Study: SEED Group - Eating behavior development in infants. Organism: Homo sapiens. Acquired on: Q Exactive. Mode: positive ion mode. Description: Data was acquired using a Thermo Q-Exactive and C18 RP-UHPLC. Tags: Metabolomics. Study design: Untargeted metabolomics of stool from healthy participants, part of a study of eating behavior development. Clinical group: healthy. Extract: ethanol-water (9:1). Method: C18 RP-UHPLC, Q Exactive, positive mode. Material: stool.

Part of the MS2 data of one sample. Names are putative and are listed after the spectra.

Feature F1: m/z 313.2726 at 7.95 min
strong (>30%): 57.070 [C4H9+] 69.070 [C5H9+] 71.086 [C5H11+] 81.070 [C6H9+] 83.086 [C6H11+] 95.085 [C7H11+] 97.101 [C7H13+] 123.117 [C9H15+] 141.127 [C9H17O+] 299.257 [C18H35O3+ (CH2 lost)]
Feature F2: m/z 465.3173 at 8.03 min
strong (>30%): 405.297 [C23H42NaO4+ (C2H4O2 lost)] 465.318 [C25H46NaO6+ precursor]
medium (5-30%): 59.049 [C3H7O+] 81.070 [C6H9+] 95.085 [C7H11+] 109.101 [C8H13+] 126.022 227.201 [C14H27O2+] 345.277 [C21H38NaO2+]
weak (<5%): 323.275 [C24H35+]
Feature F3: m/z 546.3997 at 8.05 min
strong (>30%): 67.055 [C5H7+] 81.070 [C6H9+] 95.085 [C7H11+] 97.101 [C7H13+] 109.101 [C8H13+] 121.101 [C9H13+] 123.117 [C9H15+] 135.117 [C10H15+] 137.133 [C10H17+] 289.288 [C21H37+]
Feature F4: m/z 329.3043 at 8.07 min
strong (>30%): 57.070 [C4H9+] 69.070 [C5H9+] 83.086 [C6H11+] 95.085 [C7H11+] 97.101 [C7H13+] 121.101 [C9H13+] 135.117 [C10H15+] 149.132 [C11H17+] 247.242 [C18H31+ (C2H10O3 lost)] 265.252 [C18H33O+ (C2H8O2 lost)]
Feature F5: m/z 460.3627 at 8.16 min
strong (>30%): 69.070 [C5H9+] 81.070 [C6H9+] 83.086 [C6H11+] 95.086 [C7H11+] 97.101 [C7H13+] 109.101 [C8H13+] 111.117 [C8H15+] 123.117 [C9H15+]
medium (5-30%): 125.132 [C9H17+] 137.132 [C10H17+]

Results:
F1 (313.2726): The ion is C19H37O3+.
F2 (465.3173): C25H46NaO6+; most likely C25H46O6 as [M+Na]+. No structure assigned.
F3 (546.3997): C29H56NO8+; most likely C29H52O8 as [M+NH4]+. No structure assigned.
F4 (329.3043): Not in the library, but it fragments like MG 18:1 offset by -27.9949 = -CO. Ion C20H41O3+, neutral C20H40O3.
F5 (460.3627): C25H50NO6+; most likely C25H46O6 as [M+NH4]+. No structure assigned.
